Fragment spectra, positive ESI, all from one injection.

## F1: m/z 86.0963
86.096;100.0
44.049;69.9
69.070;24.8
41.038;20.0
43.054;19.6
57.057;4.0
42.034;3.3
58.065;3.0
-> The ion is C5H12N+. Possibly formed in the source. (p = 1.00). Observed at 10.3 min. CE 50.
Peak formulas, by exact mass: m/z 86.096 C5H12N+ (precursor); m/z 69.070 C5H9+ (NH3 lost); m/z 58.065 C3H8N+ (C2H4 lost); m/z 44.049 C2H6N+ (C3H6 lost); m/z 43.054 C3H7+ (C2H5N lost); m/z 42.034 C2H4N+ (C3H8 lost); m/z 41.038 C3H5+ (C2H7N lost)

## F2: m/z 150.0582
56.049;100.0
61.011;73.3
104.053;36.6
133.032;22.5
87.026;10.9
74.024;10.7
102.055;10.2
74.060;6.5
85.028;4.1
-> [M+H]+ of Methionine (C5H11NO2S); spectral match. CSCCC(N)C(=O)O. Observed at 10.3 min. CE 50.
Peak formulas, by exact mass: m/z 133.032 C5H9O2S+ (NH3 lost); m/z 104.053 C4H10NS+ (CH2O2 lost); m/z 102.055 C4H8NO2+ (CH4S lost); m/z 87.026 C4H7S+ (CH5NO2 lost); m/z 85.028 C4H5O2+ (CH7NS lost); m/z 74.060 C3H8NO+ (C2H4OS lost); m/z 74.024 C2H4NO2+ (C3H8S lost); m/z 61.011 C2H5S+ (C3H7NO2 lost); m/z 56.049 C3H6N+ (C2H6O2S lost)

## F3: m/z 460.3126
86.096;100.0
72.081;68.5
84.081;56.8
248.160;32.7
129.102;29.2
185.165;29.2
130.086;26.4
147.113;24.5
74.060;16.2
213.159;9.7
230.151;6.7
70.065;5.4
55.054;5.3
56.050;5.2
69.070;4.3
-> C21H42N5O6+; most likely C21H41N5O6 as [M+H]+. No structure assigned. (p = 1.00). Observed at 10.3 min. CE 50.
Peak formulas, by exact mass: m/z 248.160 C10H22N3O4+; m/z 213.159 C11H21N2O2+; m/z 185.165 C10H21N2O+; m/z 147.113 C6H15N2O2+; m/z 130.086 C6H12NO2+; m/z 129.102 C6H13N2O+; m/z 86.096 C5H12N+; m/z 84.081 C5H10N+; m/z 74.060 C3H8NO+; m/z 72.081 C4H10N+; m/z 70.065 C4H8N+; m/z 69.070 C5H9+; m/z 56.050 C3H6N+; m/z 55.054 C4H7+
Candidates for C21H41N5O6 [M+H]+, with the chance of each: CCC(C)C(NC(=O)C(N)C(C)C)C(=O)NC(C(=O)NC(CCCCN)C(=O)O)C(C)O (in silico), p=14%; not listed, p=86%

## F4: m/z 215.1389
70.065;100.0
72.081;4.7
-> [M+H]+, C10H18N2O3, CC(C)C(NC(=O)C1CCCN1)C(=O)O, H-Pro-Val-OH [level 2]. Observed at 10.3 min. CE 50.
Peak formulas, by exact mass: m/z 72.081 C4H10N+ valine immonium; m/z 70.065 C4H8N+ pyrrolinium (proline/pyrrolidine immonium)

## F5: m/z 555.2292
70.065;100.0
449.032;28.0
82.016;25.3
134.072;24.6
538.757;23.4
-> Unknown. Observed at 10.3 min. CE 50.

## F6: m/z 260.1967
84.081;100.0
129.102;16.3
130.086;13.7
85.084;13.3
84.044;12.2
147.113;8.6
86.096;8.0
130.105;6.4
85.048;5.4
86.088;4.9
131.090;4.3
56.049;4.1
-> C12H25N3O3, [M+H]+: H-Lys-Leu-OH or an isomer (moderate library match). CC(C)CC(NC(=O)C(N)CCCCN)C(=O)O Alternative with the same formula: Lysyl-Isoleucine (CCC(C)C(NC(=O)C(N)CCCCN)C(=O)O). Observed at 10.3 min. CE 50.
Peak formulas, by exact mass: m/z 147.113 C6H15N2O2+; m/z 130.086 C6H12NO2+; m/z 129.102 C6H13N2O+; m/z 86.096 C5H12N+; m/z 84.081 C5H10N+; m/z 56.049 C3H6N+

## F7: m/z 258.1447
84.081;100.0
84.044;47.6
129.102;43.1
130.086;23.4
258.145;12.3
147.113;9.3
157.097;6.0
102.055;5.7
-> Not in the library, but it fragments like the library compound (NC(CCCCNC(=O)CCC(N)C(=O)O)C(=O)O) offset by -18.0106 = -H2O. 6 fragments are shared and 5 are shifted. That gives C11H20N3O4+. The link is tentative. Observed at 10.3 min. CE 50.
Peak formulas, by exact mass: m/z 258.145 C11H20N3O4+ (precursor); m/z 147.113 C6H15N2O2+; m/z 130.086 C6H12NO2+; m/z 129.102 C6H13N2O+; m/z 102.055 C4H8NO2+; m/z 84.081 C5H10N+; m/z 84.044 C4H6NO+

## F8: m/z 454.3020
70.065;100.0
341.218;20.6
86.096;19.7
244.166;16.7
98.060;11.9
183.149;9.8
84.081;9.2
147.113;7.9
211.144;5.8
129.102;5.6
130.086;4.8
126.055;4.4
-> C22H40N5O5+; most likely C22H39N5O5 as [M+H]+. No structure assigned. Likely class: Polypeptides. (p = 1.00). Observed at 10.3 min. CE 50.
Peak formulas, by exact mass: m/z 341.218 C16H29N4O4+; m/z 244.166 C11H22N3O3+; m/z 211.144 C11H19N2O2+; m/z 183.149 C10H19N2O+; m/z 147.113 C6H15N2O2+; m/z 130.086 C6H12NO2+; m/z 129.102 C6H13N2O+; m/z 126.055 C6H8NO2+; m/z 98.060 C5H8NO+; m/z 86.096 C5H12N+; m/z 84.081 C5H10N+; m/z 70.065 C4H8N+
Candidates for C22H39N5O5 [M+H]+, with the chance of each: CCC(C)C(N)C(=O)N1CCCC1C(=O)N1CCCC1C(=O)NC(CCCCN)C(=O)O (in silico), p=20%; not listed, p=80%

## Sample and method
Sample origin: Escherichia coli
Acquired on: Thermo Orbitrap Exploris 240
Run details: dose: 4x MIC; time: 0 h; strain: clinical isolate; material: culture supernatant
Dataset: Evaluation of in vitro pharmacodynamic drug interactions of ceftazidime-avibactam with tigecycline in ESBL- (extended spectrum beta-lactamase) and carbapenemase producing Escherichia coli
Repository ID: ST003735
